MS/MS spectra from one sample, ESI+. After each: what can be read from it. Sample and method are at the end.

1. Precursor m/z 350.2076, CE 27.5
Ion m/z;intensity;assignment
100.0762;100;C5H10NO+
350.2075;33;C18H28N3O4+ precursor
72.0452;17;C3H6NO+
189.0181;4;
260.0919;4;
333.1813;4;
262.1071;4;
72.0816;3;
Annotation: Likely formula C18H27N3O4 ([M+H]+, ion C18H28N3O4+). Likely class: Cinnamic acids and derivatives. Confidence 0.78.
Chance of each structure for C18H27N3O4 [M+H]+: CCN(CC)C(=O)Oc1ccc(C=CC(=O)NCCCCN)cc1O (in silico) (0.10); none of these (0.90)

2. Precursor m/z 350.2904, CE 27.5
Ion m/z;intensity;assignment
350.2900;100;C18H40NO5+ precursor
60.0453;70;C2H6NO+
332.2790;17;C18H38NO4+
81.0707;10;C6H9+
95.0861;8;C7H11+
67.0551;7;C5H7+
278.2477;7;C18H32NO+
109.1016;6;C8H13+
296.2585;5;C18H34NO2+
314.2694;5;C18H36NO3+
93.0703;5;C7H9+
135.1169;5;C10H15+
121.1014;5;C9H13+
69.0705;4;C5H9+
107.0857;4;C8H11+
332.1928;3;
102.0553;3;C4H8NO2+
79.0549;3;C6H7+
Annotation: Likely formula C18H39NO5 ([M+H]+, ion C18H40NO5+). Confidence 0.98.

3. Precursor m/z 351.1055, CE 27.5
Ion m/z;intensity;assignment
351.1049;100;C15H20NaO8+ precursor
189.0526;6;C9H10NaO3+
185.0423;4;C6H10NaO5+
91.0549;2;C7H7+
72.0816;1;
81.0339;1;C5H5O+
163.0389;1;C9H7O3+
85.0292;1;C4H5O2+
111.0445;1;C6H7O2+
210.0757;1;
230.1170;1;
69.0342;1;C4H5O+
202.9241;1;
188.0321;1;
Annotation: Likely formula C15H20O8 ([M+Na]+, ion C15H20NaO8+). Confidence 0.92.

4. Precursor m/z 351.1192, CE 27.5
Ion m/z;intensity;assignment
351.1187;100;C16H19N2O7+ precursor
333.1082;96;C16H17N2O6+
288.0866;44;C15H14NO5+
245.0923;37;C13H13N2O3+
201.1024;32;C12H13N2O+
184.0606;24;C8H10NO4+
316.0816;16;C16H14NO6+
258.0998;14;C14H14N2O3+•
287.1027;13;C15H15N2O4+
269.0920;10;C15H13N2O3+
85.0655;10;C5H9O+
156.0656;9;C7H10NO3+
230.1044;6;
242.0814;6;C14H12NO3+
260.0921;6;C14H14NO4+
305.1140;6;C15H17N2O5+
323.1241;6;C15H19N2O6+
257.0915;5;
Annotation: The ion is C16H19N2O7+. Confidence 0.98.

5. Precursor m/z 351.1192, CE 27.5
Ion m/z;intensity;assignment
351.1193;100;C16H19N2O7+ precursor
333.1084;92;C16H17N2O6+
288.0866;36;C15H14NO5+
245.0925;34;C13H13N2O3+
201.1026;29;C12H13N2O+
184.0608;23;C8H10NO4+
72.0817;19;C4H10N+
163.0392;14;C9H7O3+
316.0818;14;C16H14NO6+
258.1000;11;C14H14N2O3+•
287.1031;9;C15H15N2O4+
156.0657;9;C7H10NO3+
70.0660;8;C4H8N+
292.1182;7;C15H18NO5+
305.1137;7;C15H17N2O5+
269.0916;7;C15H13N2O3+
230.1046;6;
84.0815;6;C5H10N+
Annotation: The ion is C16H19N2O7+. Confidence 0.98.

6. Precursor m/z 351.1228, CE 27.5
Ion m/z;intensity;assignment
351.1227;100;C21H19O5+ precursor
319.0966;64;C20H15O4+
276.0782;35;C18H12O3+•
273.0909;24;C19H13O2+
304.0732;19;C19H12O4+•
291.1018;17;C19H15O3+
290.0936;15;C19H14O3+•
320.1050;15;C20H16O4+•
231.0803;11;C17H11O+
301.0848;11;
289.0852;11;
248.0826;11;
305.0814;8;C19H13O4+
259.0743;7;
260.0832;7;C18H12O2+•
323.1276;7;C20H19O4+
308.1041;5;
265.0863;5;C17H13O3+
Annotation: The ion is C21H19O5+. Confidence 1.00.

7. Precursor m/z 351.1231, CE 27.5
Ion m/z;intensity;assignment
351.1230;100;C21H19O5+ precursor
319.0962;54;C20H15O4+
276.0784;28;C18H12O3+•
273.0914;22;C19H13O2+
291.1011;18;C19H15O3+
304.0727;17;C19H12O4+•
290.0936;17;C19H14O3+•
287.1164;16;
320.1044;16;C20H16O4+•
81.0707;14;C6H9+
301.0856;13;C20H13O3+
93.0704;12;C7H9+
107.0859;12;C8H11+
133.1014;12;C10H13+
79.0551;11;C6H7+
67.0553;11;C5H7+
95.0860;11;C7H11+
147.1166;10;
Annotation: Best ion formula, uncertain: C21H19O5+. Confidence 0.89.

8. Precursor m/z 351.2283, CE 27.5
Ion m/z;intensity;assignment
351.2278;100;C19H31N2O4+ precursor
290.1751;60;C17H24NO3+
334.2010;57;C19H28NO4+
180.1020;41;C10H14NO2+
162.0914;41;C10H12NO+
308.1856;32;C17H26NO4+
272.1645;18;C17H22NO2+
260.1643;16;C16H22NO2+
262.1802;15;C16H24NO2+
298.1801;11;C19H24NO2+
148.0759;10;C9H10NO+
316.1913;9;C19H26NO3+
188.1068;9;C12H14NO+
192.1019;7;C11H14NO2+
178.0862;7;C10H12NO2+
254.1541;5;C17H20NO+
186.0912;4;C12H12NO+
228.1385;4;
Annotation: Best ion formula, uncertain: C19H31N2O4+. Confidence 0.83.

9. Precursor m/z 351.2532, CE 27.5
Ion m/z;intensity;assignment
351.2532;100;C21H35O4+ precursor
179.1431;55;C12H19O+
71.0864;45;C5H11+
277.2160;32;C18H29O2+
93.0705;29;C7H9+
81.0707;27;C6H9+
79.0550;20;C6H7+
95.0861;20;C7H11+
67.0552;20;C5H7+
99.0810;18;C6H11O+
107.0860;18;C8H11+
135.1169;18;C10H15+
151.1120;16;C10H15O+
91.0550;14;C7H7+
121.1015;14;C9H13+
105.0705;12;C8H9+
119.0860;11;C9H11+
69.0708;10;C5H9+
Annotation: The ion is C21H35O4+. Confidence 1.00.

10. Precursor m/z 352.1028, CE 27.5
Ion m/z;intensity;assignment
352.1021;100;C16H18NO8+ precursor
245.0446;23;C13H9O5+
257.0442;11;C14H9O5+
207.0651;9;C11H11O4+
201.0548;8;C12H9O3+
215.0342;8;C12H7O4+
224.0918;7;C11H14NO4+
217.0494;6;C12H9O4+
72.0816;6;C4H10N+
243.0289;6;C13H7O5+
70.0660;5;C4H8N+
205.0502;4;C11H9O4+
263.0554;4;C13H11O6+
163.0397;4;C9H7O3+
175.0393;4;C10H7O3+
161.0600;4;C10H9O2+
261.0398;4;C13H9O6+
271.0599;4;C15H11O5+
Annotation: The ion is C16H18NO8+. Confidence 0.99.

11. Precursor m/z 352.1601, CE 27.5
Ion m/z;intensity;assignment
85.0291;100;C4H5O2+
105.0187;91;C3H5O4+
127.0391;82;C6H7O3+
69.0707;64;C5H9+
159.1128;63;
97.0289;58;C5H5O2+
145.0494;40;C6H9O4+
231.0496;38;
87.0082;35;C3H3O3+
72.0816;29;
187.1078;27;
249.0604;27;C9H13O8+
109.0288;26;C6H5O2+
69.0343;24;C4H5O+
159.0286;21;C6H7O5+
195.1010;17;C11H15O3+
81.0342;16;C5H5O+
99.0443;15;C5H7O2+
Annotation: The ion is C14H26NO9+. Confidence 1.00.

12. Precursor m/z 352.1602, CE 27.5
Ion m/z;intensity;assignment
105.0188;100;C3H5O4+
69.0708;96;C5H9+
127.0392;92;C6H7O3+
85.0291;90;C4H5O2+
97.0290;67;C5H5O2+
145.0496;48;C6H9O4+
231.0501;47;
249.0604;42;C9H13O8+
87.0084;39;C3H3O3+
69.0344;25;C4H5O+
109.0289;23;C6H5O2+
99.0446;18;C5H7O2+
159.0291;16;C6H7O5+
334.1688;15;
81.0344;14;C5H5O+
71.0500;10;C4H7O+
81.0708;9;C6H9+
195.1382;9;C12H19O2+
Annotation: Likely formula C14H22O9 ([M+NH4]+, ion C14H26NO9+). Confidence 0.99.
Chance of each structure for C14H22O9 [M+NH4]+: CC(C)=CCOC1OC(COC(=O)CC(=O)O)C(O)C(O)C1O (in silico) (0.10); C=CC(C)(C)OC1OC(COC(=O)CC(=O)O)C(O)C(O)C1O (in silico) (0.04); none of these (0.86)

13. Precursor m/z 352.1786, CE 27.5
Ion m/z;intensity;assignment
334.1682;100;C15H28NO5S+
213.1485;45;C12H21O3+
195.1381;29;C12H19O2+
81.0705;29;C6H9+
97.0652;25;C6H9O+
352.1792;23;C15H30NO6S+ precursor
120.0116;16;C3H6NO2S+
122.0273;15;C3H8NO2S+
67.0551;15;C5H7+
93.0704;15;C7H9+
135.1170;14;C10H15+
159.1165;14;C12H15+
177.1277;14;C12H17O+
71.0499;12;C4H7O+
95.0863;11;C7H11+
316.1584;11;C15H26NO4S+
107.0860;11;C8H11+
317.1407;11;
Annotation: Likely formula C15H29NO6S ([M+H]+, ion C15H30NO6S+). Likely class: Carboxylic acids and derivatives. Confidence 0.93.

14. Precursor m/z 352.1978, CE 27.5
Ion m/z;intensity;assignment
352.1982;100;C16H26N5O4+ precursor
114.1029;51;C5H12N3+
72.0816;39;C4H10N+
194.0813;38;C10H12NO3+
115.0869;15;C5H11N2O+
152.0708;10;C8H10NO2+
221.0923;9;C11H13N2O3+
162.0548;9;C9H8NO2+
292.1653;9;C15H22N3O3+
163.0392;8;C9H7O3+
293.1498;7;C15H21N2O4+
335.1725;7;C16H23N4O4+
180.0658;6;C9H10NO3+
98.0605;5;C5H8NO+
275.1393;3;C15H19N2O3+
97.0765;3;C5H9N2+
204.0656;3;C11H10NO3+
193.0975;2;
Annotation: Likely formula C16H25N5O4 ([M+H]+, ion C16H26N5O4+). Confidence 0.91.
Chance of each structure for C16H25N5O4 [M+H]+: CC(=O)NC(Cc1ccc(O)c(O)c1)C(=O)NCCCCNC(=N)N (in silico) (0.18); none of these (0.82)

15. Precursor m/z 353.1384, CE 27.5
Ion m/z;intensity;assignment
353.1386;100;C21H21O5+ precursor
321.1124;84;C20H17O4+
191.0704;52;C11H11O3+
289.0856;49;C19H13O3+
261.0911;36;C18H13O2+
233.0961;25;C17H13O+
167.0705;21;C9H11O3+
290.0936;19;C19H14O3+•
306.0889;19;C19H14O4+•
278.0945;14;C18H14O3+•
293.1171;10;C19H17O3+
131.0491;10;C9H7O+
176.0470;7;
199.0757;7;C13H11O2+
107.0495;7;C7H7O+
260.0831;7;
274.0627;6;
246.0674;6;
Annotation: The ion is C21H21O5+. Confidence 1.00.

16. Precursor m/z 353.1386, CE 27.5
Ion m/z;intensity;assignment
353.1384;100;C21H21O5+ precursor
321.1121;81;C20H17O4+
289.0864;64;C19H13O3+
191.0703;50;C11H11O3+
261.0909;37;C18H13O2+
233.0959;29;C17H13O+
306.0883;21;C19H14O4+•
167.0703;18;C9H11O3+
290.0944;18;C19H14O3+•
278.0934;15;C18H14O3+•
131.0493;13;C9H7O+
293.1178;13;C19H17O3+
335.2191;10;
107.0501;7;C7H7O+
199.0756;5;C13H11O2+
260.0829;4;
215.0853;4;C17H11+
243.0814;4;C18H11O+
Annotation: The ion is C21H21O5+. Confidence 1.00.

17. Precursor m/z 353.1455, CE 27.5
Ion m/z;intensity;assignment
353.1454;100;C25H22P+ precursor
91.0548;32;
262.0905;19;C18H15P+•
185.0517;5;C12H10P+
294.0803;4;
183.0355;2;C12H8P+
108.0127;2;
261.0822;2;
184.0437;1;
Annotation: Putatively Benzyltriphenylphosphonium (C25H22P, [M]+): c1ccc(C[P+](c2ccccc2)(c2ccccc2)c2ccccc2)cc1 No standard was run, so an isomer is possible.

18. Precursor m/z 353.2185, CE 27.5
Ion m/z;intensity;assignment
335.2076;100;C17H27N4O3+
114.0917;33;C6H12NO+
317.1971;31;C17H25N4O2+
204.1132;29;C11H14N3O+
353.2180;17;C17H29N4O4+ precursor
72.0816;10;C4H10N+
289.2016;7;
72.0452;5;C3H6NO+
176.1173;4;
222.1240;4;C11H16N3O2+
258.1610;3;
134.0965;2;
261.1710;2;
197.1402;2;
Annotation: Likely formula C17H28N4O4 ([M+H]+, ion C17H29N4O4+). Likely class: Carboxylic acids and derivatives. Confidence 0.79.

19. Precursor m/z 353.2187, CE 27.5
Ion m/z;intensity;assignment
353.2184;100;C17H29N4O4+ precursor
197.1399;31;C9H17N4O+
114.0918;20;C6H12NO+
84.0564;6;C3H6N3+
240.1342;4;C11H18N3O3+
335.2083;3;C17H27N4O3+
72.0814;3;C4H10N+
138.1028;2;C7H12N3+
72.0452;1;
294.1815;1;
99.0794;1;
289.2036;1;
309.2268;1;
Annotation: Best ion formula, uncertain: C17H29N4O4+. Confidence 0.61.

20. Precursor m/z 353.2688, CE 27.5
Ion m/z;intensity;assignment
353.2682;100;C21H37O4+ precursor
57.0708;50;C4H9+
67.0551;46;C5H7+
81.0706;46;C6H9+
95.0861;44;C7H11+
169.1224;33;C10H17O2+
109.1016;29;C8H13+
279.2330;28;C18H31O2+
107.0861;12;C8H11+
93.0707;11;C7H9+
57.0344;10;C3H5O+
79.0553;9;C6H7+
123.1168;9;C9H15+
135.1171;9;C10H15+
71.0860;8;C5H11+
127.1125;8;C8H15O+
261.2196;7;
121.1011;6;C9H13+
Annotation: The ion is C21H37O4+. Confidence 1.00.

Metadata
Source given for the study: Selaginella moellendorffii
MS platform: Q Exactive
Data set: Reference metabolome of Selaginella moellendorffii, several tissues, redundant spectra removed
